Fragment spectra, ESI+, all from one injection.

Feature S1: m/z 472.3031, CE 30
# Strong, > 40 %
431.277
The ion is C26H43NNaO5+. Likely class: Steroids and steroid derivatives. (p = 0.92). Elutes at 837 s.
Possible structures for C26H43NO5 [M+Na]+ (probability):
  glycodeoxycholic acid, CC(CCC(=O)NCC(=O)O)C1CCC2C3CCC4CC(O)CCC4(C)C3CC(O)C12C, p=11%
  something else, p=89%
Assigned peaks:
  431.277 = C24H40NaO5+ loss of C2H3N

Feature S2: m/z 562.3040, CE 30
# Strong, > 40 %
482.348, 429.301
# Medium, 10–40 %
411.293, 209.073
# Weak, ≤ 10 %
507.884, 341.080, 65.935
Not annotated. Elutes at 838 s.

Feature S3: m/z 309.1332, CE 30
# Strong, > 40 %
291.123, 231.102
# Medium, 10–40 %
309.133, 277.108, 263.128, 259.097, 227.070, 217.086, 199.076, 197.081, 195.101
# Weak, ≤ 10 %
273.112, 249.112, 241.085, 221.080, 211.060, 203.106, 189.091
Ion C16H21O6+, likely [M+H]+ of C16H20O6; structure open. Likely class: Prenol lipids. (p = 0.96). Elutes at 840 s.
Possible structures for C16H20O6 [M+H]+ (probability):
  COC1=C(OC)C(=O)C(CCC2(C)CCC(=O)O2)=C(C)C1=O, p=30%
  COC1=C(OC)C(=O)C(CC=C(C)CCC(=O)O)=C(C)C1=O, p=17%
  COCC12C(=O)C(OC)=CC(=O)C1CC=C(C)C2CC(=O)O, p=9%
  C=CCC1=C(C(C)(C)CC(=O)O)C(=O)C(OC)=C(OC)C1=O, p=4%
  something else, p=40%
Assigned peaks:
  309.133 = C16H21O6+ precursor
  291.123 = C16H19O5+ loss of H2O
  277.108 = C15H17O5+ loss of CH4O
  273.112 = C16H17O4+ loss of 2 H2O
  263.128 = C15H19O4+ loss of CH2O2
  259.097 = C15H15O4+ loss of CH6O2
  249.112 = C14H17O4+ loss of C2H4O2
  231.102 = C14H15O3+ loss of C2H6O3
  227.070 = C14H11O3+ loss of C2H10O3
  221.080 = C12H13O4+ loss of C4H8O2
  217.086 = C13H13O3+ loss of C3H8O3
  211.060 = C10H11O5+ loss of C6H10O
  203.106 = C13H15O2+
  199.076 = C13H11O2+
  197.081 = C10H13O4+
  195.101 = C11H15O3+
  189.091 = C12H13O2+

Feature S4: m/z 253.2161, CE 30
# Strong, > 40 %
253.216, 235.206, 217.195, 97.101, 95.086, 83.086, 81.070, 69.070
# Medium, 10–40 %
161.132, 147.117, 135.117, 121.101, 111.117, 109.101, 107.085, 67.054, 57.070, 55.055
The ion is C16H29O2+. Likely class: Fatty Acyls. (p = 1.00). Elutes at 840 s.
Assigned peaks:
  253.216 = C16H29O2+ precursor
  235.206 = C16H27O+ loss of H2O
  217.195 = C16H25+ loss of 2 H2O
  135.117 = C10H15+
  121.101 = C9H13+
  111.117 = C8H15+
  109.101 = C8H13+
  107.085 = C8H11+
  97.101 = C7H13+
  95.086 = C7H11+
  83.086 = C6H11+
  81.070 = C6H9+
  69.070 = C5H9+
  67.054 = C5H7+
  57.070 = C4H9+
  55.055 = C4H7+

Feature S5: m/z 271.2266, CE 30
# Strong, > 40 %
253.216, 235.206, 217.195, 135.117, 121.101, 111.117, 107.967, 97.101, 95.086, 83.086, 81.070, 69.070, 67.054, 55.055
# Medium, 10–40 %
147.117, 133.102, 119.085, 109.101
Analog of 12-Hydroxy lauric acid (O=C(O)CCCCCCCCCCCO); mass difference +54.0470, +C4H6. Formula C16H30O3, [M+H]+. The formula is firmer than the structure. Elutes at 841 s.
Assigned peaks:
  253.216 = C16H29O2+ loss of H2O
  235.206 = C16H27O+ loss of 2 H2O
  217.195 = C16H25+ loss of 3 H2O
  147.117 = C11H15+
  135.117 = C10H15+
  133.102 = C10H13+
  121.101 = C9H13+
  111.117 = C8H15+
  109.101 = C8H13+
  97.101 = C7H13+
  95.086 = C7H11+
  83.086 = C6H11+
  81.070 = C6H9+
  69.070 = C5H9+
  67.054 = C5H7+
  55.055 = C4H7+

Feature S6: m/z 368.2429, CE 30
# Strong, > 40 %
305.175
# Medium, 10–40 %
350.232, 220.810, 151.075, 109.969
The ion is C20H34NO5+. (p = 0.99). Elutes at 841 s.
Assigned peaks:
  350.232 = C20H32NO4+ loss of H2O
  305.175 = C18H25O4+ loss of C2H9NO
  151.075 = C9H11O2+

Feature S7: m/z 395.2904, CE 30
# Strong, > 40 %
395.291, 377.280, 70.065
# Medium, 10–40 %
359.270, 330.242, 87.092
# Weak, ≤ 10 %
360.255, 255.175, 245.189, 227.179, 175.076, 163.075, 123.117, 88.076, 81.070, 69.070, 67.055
Ion C22H39N2O4+, likely [M+H]+ of C22H38N2O4; structure open. (p = 0.83). Elutes at 842 s.
Assigned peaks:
  395.291 = C22H39N2O4+ precursor
  377.280 = C22H37N2O3+ loss of H2O
  359.270 = C22H35N2O2+ loss of 2 H2O
  175.076 = C11H11O2+
  163.075 = C10H11O2+
  88.076 = C4H10NO+
  87.092 = C4H11N2+
  81.070 = C6H9+
  70.065 = C4H8N+
  67.055 = C5H7+

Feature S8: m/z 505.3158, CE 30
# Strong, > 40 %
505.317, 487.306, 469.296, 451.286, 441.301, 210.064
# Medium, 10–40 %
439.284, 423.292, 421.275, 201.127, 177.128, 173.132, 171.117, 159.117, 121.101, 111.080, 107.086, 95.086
The ion is C29H45O7+. (p = 0.98). Elutes at 842 s.
Assigned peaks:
  505.317 = C29H45O7+ precursor
  487.306 = C29H43O6+ loss of H2O
  469.296 = C29H41O5+ loss of 2 H2O
  441.301 = C28H41O4+ loss of CH2O2 + H2O
  439.284 = C28H39O4+ loss of CH6O3
  421.275 = C28H37O3+ loss of CH8O4
  201.127 = C14H17O+
  177.128 = C12H17O+
  173.132 = C13H17+
  171.117 = C13H15+
  159.117 = C12H15+
  121.101 = C9H13+
  111.080 = C7H11O+
  107.086 = C8H11+
  95.086 = C7H11+

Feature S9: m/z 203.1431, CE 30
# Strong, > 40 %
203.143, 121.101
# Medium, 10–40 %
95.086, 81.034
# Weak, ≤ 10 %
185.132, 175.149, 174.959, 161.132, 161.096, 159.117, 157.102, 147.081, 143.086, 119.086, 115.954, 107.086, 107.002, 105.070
The ion is C14H19O+. (p = 1.00). Elutes at 845 s.
Assigned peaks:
  203.143 = C14H19O+ precursor
  185.132 = C14H17+ loss of H2O
  161.132 = C12H17+ loss of C2H2O
  161.096 = C11H13O+ loss of C3H6
  159.117 = C12H15+ loss of C2H4O
  147.081 = C10H11O+ loss of C4H8
  143.086 = C11H11+ loss of C3H8O
  121.101 = C9H13+ loss of C5H6O
  119.086 = C9H11+ loss of C5H8O
  107.086 = C8H11+ loss of C6H8O
  105.070 = C8H9+ loss of C6H10O
  95.086 = C7H11+
  81.034 = C5H5O+

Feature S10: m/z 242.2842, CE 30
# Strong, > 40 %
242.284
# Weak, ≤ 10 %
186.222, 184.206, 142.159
[M]+ of C16H36N: Tetrabutylammonium, CCCC[N+](CCCC)(CCCC)CCCC. Likely class: Organonitrogen compounds. (p = 0.95). Elutes at 845 s.
Possible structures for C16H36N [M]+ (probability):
  Tetrabutylammonium, CCCC[N+](CCCC)(CCCC)CCCC, p=95%
  something else, p=5%
Assigned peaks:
  242.284 = C16H36N+ precursor
  186.222 = C12H28N+ loss of C4H8
  184.206 = C12H26N+ loss of C4H10
  142.159 = C9H20N+

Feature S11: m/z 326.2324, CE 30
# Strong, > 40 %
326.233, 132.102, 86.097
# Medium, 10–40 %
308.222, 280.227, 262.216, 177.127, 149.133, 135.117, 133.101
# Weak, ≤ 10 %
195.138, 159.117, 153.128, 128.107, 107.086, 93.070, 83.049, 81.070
The ion is C18H32NO4+. Likely class: Carboxylic acids and derivatives. (p = 1.00). Elutes at 847 s.
Assigned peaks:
  326.233 = C18H32NO4+ precursor
  308.222 = C18H30NO3+ loss of H2O
  280.227 = C17H30NO2+ loss of CH2O2
  262.216 = C17H28NO+ loss of CH2O2 + H2O
  195.138 = C12H19O2+
  177.127 = C12H17O+
  159.117 = C12H15+
  153.128 = C10H17O+
  149.133 = C11H17+
  135.117 = C10H15+
  133.101 = C10H13+
  132.102 = C6H14NO2+
  128.107 = C7H14NO+
  107.086 = C8H11+
  93.070 = C7H9+
  86.097 = C5H12N+
  83.049 = C5H7O+
  81.070 = C6H9+

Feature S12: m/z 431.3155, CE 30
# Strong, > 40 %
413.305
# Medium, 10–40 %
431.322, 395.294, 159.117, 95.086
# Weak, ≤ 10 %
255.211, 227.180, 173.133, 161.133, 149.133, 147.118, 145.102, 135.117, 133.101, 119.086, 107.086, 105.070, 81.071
The ion is C27H43O4+. Likely class: Steroids and steroid derivatives. (p = 1.00). Elutes at 849 s.
Assigned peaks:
  413.305 = C27H41O3+ loss of H2O
  395.294 = C27H39O2+ loss of 2 H2O
  255.211 = C19H27+
  227.180 = C17H23+
  173.133 = C13H17+
  161.133 = C12H17+
  159.117 = C12H15+
  149.133 = C11H17+
  147.118 = C11H15+
  145.102 = C11H13+
  135.117 = C10H15+
  133.101 = C10H13+
  119.086 = C9H11+
  107.086 = C8H11+
  105.070 = C8H9+
  95.086 = C7H11+
  81.071 = C6H9+

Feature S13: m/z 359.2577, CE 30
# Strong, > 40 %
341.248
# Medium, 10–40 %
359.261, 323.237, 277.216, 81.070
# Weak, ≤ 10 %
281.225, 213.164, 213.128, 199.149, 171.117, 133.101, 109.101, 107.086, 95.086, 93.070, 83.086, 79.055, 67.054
The ion is C23H35O3+. Likely class: Steroids and steroid derivatives. May be an in-source fragment. (p = 1.00). Elutes at 849 s.
Assigned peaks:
  359.261 = C23H35O3+ precursor
  341.248 = C23H33O2+ loss of H2O
  323.237 = C23H31O+ loss of 2 H2O
  277.216 = C18H29O2+ loss of C5H6O
  213.164 = C16H21+
  213.128 = C15H17O+
  199.149 = C15H19+
  171.117 = C13H15+
  133.101 = C10H13+
  109.101 = C8H13+
  107.086 = C8H11+
  95.086 = C7H11+
  93.070 = C7H9+
  83.086 = C6H11+
  81.070 = C6H9+
  79.055 = C6H7+
  67.054 = C5H7+

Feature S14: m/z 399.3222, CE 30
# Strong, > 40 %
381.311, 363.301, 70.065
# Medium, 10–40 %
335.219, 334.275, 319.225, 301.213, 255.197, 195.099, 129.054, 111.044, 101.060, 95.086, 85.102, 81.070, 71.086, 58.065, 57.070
Ion C22H43N2O4+, likely [M+H]+ of C22H42N2O4; structure open. (p = 0.74). Elutes at 850 s.
Assigned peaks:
  381.311 = C22H41N2O3+ loss of H2O
  363.301 = C22H39N2O2+ loss of 2 H2O
  334.275 = C21H36NO2+ loss of CH7NO2
  301.213 = C15H29N2O4+ loss of C7H14
  129.054 = C6H9O3+
  111.044 = C6H7O2+
  101.060 = C5H9O2+
  95.086 = C7H11+
  85.102 = C6H13+
  81.070 = C6H9+
  71.086 = C5H11+
  70.065 = C4H8N+
  58.065 = C3H8N+
  57.070 = C4H9+

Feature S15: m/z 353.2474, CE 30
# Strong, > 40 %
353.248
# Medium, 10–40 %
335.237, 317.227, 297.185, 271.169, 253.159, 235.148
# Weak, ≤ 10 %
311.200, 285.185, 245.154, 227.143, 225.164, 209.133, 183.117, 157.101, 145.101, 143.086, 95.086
The ion is C24H33O2+. Likely class: Steroids and steroid derivatives. (p = 0.99). Elutes at 853 s.
Assigned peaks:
  353.248 = C24H33O2+ precursor
  335.237 = C24H31O+ loss of H2O
  317.227 = C24H29+ loss of 2 H2O
  311.200 = C21H27O2+ loss of C3H6
  297.185 = C20H25O2+ loss of C4H8
  285.185 = C19H25O2+ loss of C5H8
  271.169 = C18H23O2+ loss of C6H10
  253.159 = C18H21O+
  245.154 = C16H21O2+
  235.148 = C18H19+
  227.143 = C16H19O+
  225.164 = C17H21+
  209.133 = C16H17+
  183.117 = C14H15+
  157.101 = C12H13+
  145.101 = C11H13+
  143.086 = C11H11+
  95.086 = C7H11+

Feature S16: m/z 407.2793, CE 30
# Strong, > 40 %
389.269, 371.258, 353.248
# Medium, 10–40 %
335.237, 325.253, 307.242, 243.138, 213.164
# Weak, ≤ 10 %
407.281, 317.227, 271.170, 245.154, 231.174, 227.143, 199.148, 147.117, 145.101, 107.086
Neutral formula C24H38O5 ([M+H]+); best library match 3-alpha-7-beta-12-keto, SMILES CC(CCC(=O)O)C1CCC2C3C(O)CC4CC(O)CCC4(C)C3CC(=O)C12C. Class: Lipids and lipid-like molecules / Steroids and steroid derivatives. Elutes at 854 s.
Assigned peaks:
  407.281 = C24H39O5+ precursor
  389.269 = C24H37O4+ loss of H2O
  371.258 = C24H35O3+ loss of 2 H2O
  353.248 = C24H33O2+ loss of 3 H2O
  335.237 = C24H31O+ loss of H8O4
  325.253 = C23H33O+ loss of CH6O4
  317.227 = C24H29+ loss of H10O5
  307.242 = C23H31+
  245.154 = C16H21O2+
  231.174 = C16H23O+
  213.164 = C16H21+
  199.148 = C15H19+
  147.117 = C11H15+
  145.101 = C11H13+
  107.086 = C8H11+

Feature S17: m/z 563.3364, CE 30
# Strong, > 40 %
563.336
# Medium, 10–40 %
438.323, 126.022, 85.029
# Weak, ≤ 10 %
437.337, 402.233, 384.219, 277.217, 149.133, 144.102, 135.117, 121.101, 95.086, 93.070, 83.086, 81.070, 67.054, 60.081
Ion C27H51N2O8S+, likely [M+H]+ of C27H50N2O8S; structure open. (p = 0.93). Elutes at 854 s.
Possible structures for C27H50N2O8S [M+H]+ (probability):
  C[N+](C)(C)CC(CC(=O)[O-])OC(=O)CCCCCCCC=CCCCCCCCC(=O)NCCS(=O)(=O)O (in silico), p=19%
  something else, p=81%
Assigned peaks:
  563.336 = C27H51N2O8S+ precursor
  438.323 = C25H44NO5+
  437.337 = C25H45N2O4+
  277.217 = C18H29O2+
  149.133 = C11H17+
  144.102 = C7H14NO2+
  135.117 = C10H15+
  126.022 = C2H8NO3S+
  121.101 = C9H13+
  95.086 = C7H11+
  93.070 = C7H9+
  85.029 = C4H5O2+
  83.086 = C6H11+
  81.070 = C6H9+
  67.054 = C5H7+
  60.081 = C3H10N+

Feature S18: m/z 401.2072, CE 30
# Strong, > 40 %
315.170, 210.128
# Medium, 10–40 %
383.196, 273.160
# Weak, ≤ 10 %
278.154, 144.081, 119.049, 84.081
Ion formula probably C22H29N2O5+. (p = 0.78). Elutes at 855 s.
Assigned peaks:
  383.196 = C22H27N2O4+ loss of H2O
  315.170 = C18H23N2O3+ loss of C4H6O2
  278.154 = C19H20NO+
  273.160 = C16H21N2O2+
  210.128 = C15H16N+
  144.081 = C10H10N+
  119.049 = C8H7O+
  84.081 = C5H10N+

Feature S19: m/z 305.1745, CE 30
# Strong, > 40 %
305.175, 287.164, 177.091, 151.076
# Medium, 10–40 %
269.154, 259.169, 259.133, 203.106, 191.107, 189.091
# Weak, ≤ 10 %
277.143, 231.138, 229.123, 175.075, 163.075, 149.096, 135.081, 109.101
The ion is C18H25O4+. Likely class: Benzopyrans. (p = 1.00). Elutes at 855 s.
Assigned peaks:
  305.175 = C18H25O4+ precursor
  287.164 = C18H23O3+ loss of H2O
  277.143 = C16H21O4+ loss of C2H4
  269.154 = C18H21O2+ loss of 2 H2O
  259.169 = C17H23O2+ loss of CH2O2
  259.133 = C16H19O3+ loss of C2H6O
  231.138 = C15H19O2+ loss of C3H6O2
  229.123 = C15H17O2+ loss of C3H8O2
  203.106 = C13H15O2+
  191.107 = C12H15O2+
  189.091 = C12H13O2+
  177.091 = C11H13O2+
  175.075 = C11H11O2+
  163.075 = C10H11O2+
  151.076 = C9H11O2+
  149.096 = C10H13O+
  135.081 = C9H11O+
  109.101 = C8H13+

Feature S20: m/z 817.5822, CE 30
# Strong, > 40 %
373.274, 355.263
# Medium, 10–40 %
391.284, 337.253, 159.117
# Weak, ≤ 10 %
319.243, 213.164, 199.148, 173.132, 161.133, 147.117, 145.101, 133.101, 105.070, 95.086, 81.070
The ion is C48H81O10+. Likely class: Steroids and steroid derivatives. (p = 1.00). Elutes at 857 s.
Assigned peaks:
  391.284 = C24H39O4+
  373.274 = C24H37O3+
  355.263 = C24H35O2+
  337.253 = C24H33O+
  319.243 = C24H31+
  199.148 = C15H19+
  173.132 = C13H17+
  161.133 = C12H17+
  159.117 = C12H15+
  147.117 = C11H15+
  145.101 = C11H13+
  133.101 = C10H13+
  105.070 = C8H9+
  81.070 = C6H9+

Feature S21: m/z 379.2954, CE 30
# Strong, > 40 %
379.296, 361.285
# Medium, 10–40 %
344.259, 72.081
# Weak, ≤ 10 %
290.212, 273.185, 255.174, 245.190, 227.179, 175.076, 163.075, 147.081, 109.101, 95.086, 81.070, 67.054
Ion C22H39N2O3+, likely [M+H]+ of C22H38N2O3; structure open. (p = 0.89). Elutes at 857 s.
Assigned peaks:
  379.296 = C22H39N2O3+ precursor
  361.285 = C22H37N2O2+ loss of H2O
  344.259 = C22H34NO2+ loss of H2O + NH3
  290.212 = C18H28NO2+ loss of C4H11NO
  245.190 = C17H25O+
  175.076 = C11H11O2+
  163.075 = C10H11O2+
  109.101 = C8H13+
  81.070 = C6H9+
  72.081 = C4H10N+
  67.054 = C5H7+

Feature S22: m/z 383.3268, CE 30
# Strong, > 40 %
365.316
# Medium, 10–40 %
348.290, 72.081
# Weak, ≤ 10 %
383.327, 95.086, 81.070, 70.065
Ion C22H43N2O3+, likely [M+H]+ of C22H42N2O3; structure open. (p = 0.98). Elutes at 858 s.
Assigned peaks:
  383.327 = C22H43N2O3+ precursor
  365.316 = C22H41N2O2+ loss of H2O
  348.290 = C22H38NO2+ loss of H2O + NH3
  72.081 = C4H10N+
  70.065 = C4H8N+

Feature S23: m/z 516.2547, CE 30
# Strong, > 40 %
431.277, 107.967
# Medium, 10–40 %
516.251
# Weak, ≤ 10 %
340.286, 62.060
Not annotated. Elutes at 859 s.

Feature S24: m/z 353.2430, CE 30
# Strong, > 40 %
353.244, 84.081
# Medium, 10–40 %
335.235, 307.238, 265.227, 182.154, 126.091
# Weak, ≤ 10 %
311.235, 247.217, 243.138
Level 4: C19H33N2O4+. Elutes at 859 s.
Assigned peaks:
  353.244 = C19H33N2O4+ precursor
  307.238 = C18H31N2O2+ loss of CH2O2
  265.227 = C16H29N2O+ loss of C3H4O3
  243.138 = C16H19O2+
  182.154 = C11H20NO+
  126.091 = C7H12NO+
  84.081 = C5H10N+

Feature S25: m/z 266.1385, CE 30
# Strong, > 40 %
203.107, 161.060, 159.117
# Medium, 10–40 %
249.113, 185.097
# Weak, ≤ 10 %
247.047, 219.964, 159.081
Ion C14H20NO4+, likely [M+NH4]+ of C14H16O4; structure open. (p = 0.98). Elutes at 859 s.
Assigned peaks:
  249.113 = C14H17O4+ loss of NH3
  203.107 = C13H15O2+ loss of CH5NO2
  185.097 = C13H13O+ loss of CH7NO3
  161.060 = C10H9O2+
  159.117 = C12H15+
  159.081 = C11H11O+

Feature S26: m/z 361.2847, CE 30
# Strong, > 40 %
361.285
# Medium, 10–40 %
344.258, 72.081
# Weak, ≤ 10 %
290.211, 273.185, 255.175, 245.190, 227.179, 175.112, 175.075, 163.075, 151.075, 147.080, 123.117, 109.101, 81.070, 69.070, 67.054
The ion is C22H37N2O2+. (p = 0.99). Elutes at 860 s.
Assigned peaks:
  361.285 = C22H37N2O2+ precursor
  344.258 = C22H34NO2+ loss of NH3
  290.211 = C18H28NO2+ loss of C4H9N
  273.185 = C18H25O2+ loss of C4H12N2
  245.190 = C17H25O+
  227.179 = C17H23+
  175.112 = C12H15O+
  175.075 = C11H11O2+
  163.075 = C10H11O2+
  151.075 = C9H11O2+
  147.080 = C10H11O+
  123.117 = C9H15+
  109.101 = C8H13+
  81.070 = C6H9+
  72.081 = C4H10N+
  69.070 = C5H9+
  67.054 = C5H7+

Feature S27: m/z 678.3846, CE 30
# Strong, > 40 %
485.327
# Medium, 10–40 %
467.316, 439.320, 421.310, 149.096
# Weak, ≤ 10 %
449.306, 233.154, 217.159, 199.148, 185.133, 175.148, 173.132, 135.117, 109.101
Ion C36H56NO11+, likely [M+NH4]+ of C36H52O11; structure open. (p = 0.94). Elutes at 863 s.
Assigned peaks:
  485.327 = C30H45O5+
  467.316 = C30H43O4+
  449.306 = C30H41O3+
  439.320 = C29H43O3+
  421.310 = C29H41O2+
  233.154 = C15H21O2+
  217.159 = C15H21O+
  199.148 = C15H19+
  175.148 = C13H19+
  149.096 = C10H13O+

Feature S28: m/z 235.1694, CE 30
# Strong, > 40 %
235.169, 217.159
The ion is C15H23O2+. (p = 1.00). Elutes at 863 s.
Assigned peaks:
  235.169 = C15H23O2+ precursor
  217.159 = C15H21O+ loss of H2O

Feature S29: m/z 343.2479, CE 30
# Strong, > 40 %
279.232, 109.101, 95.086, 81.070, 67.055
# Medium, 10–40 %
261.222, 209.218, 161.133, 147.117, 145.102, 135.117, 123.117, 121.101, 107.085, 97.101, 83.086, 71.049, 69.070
The ion is C19H35O5+. (p = 0.93). Elutes at 863 s.
Assigned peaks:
  279.232 = C18H31O2+ loss of CH2O2 + H2O
  261.222 = C18H29O+ loss of CH6O4
  161.133 = C12H17+
  147.117 = C11H15+
  145.102 = C11H13+
  135.117 = C10H15+
  123.117 = C9H15+
  121.101 = C9H13+
  109.101 = C8H13+
  107.085 = C8H11+
  97.101 = C7H13+
  95.086 = C7H11+
  83.086 = C6H11+
  81.070 = C6H9+
  71.049 = C4H7O+
  69.070 = C5H9+
  67.055 = C5H7+

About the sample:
Instrument: Thermo Q Exactive Orbitrap
Run type: pooled QC
Run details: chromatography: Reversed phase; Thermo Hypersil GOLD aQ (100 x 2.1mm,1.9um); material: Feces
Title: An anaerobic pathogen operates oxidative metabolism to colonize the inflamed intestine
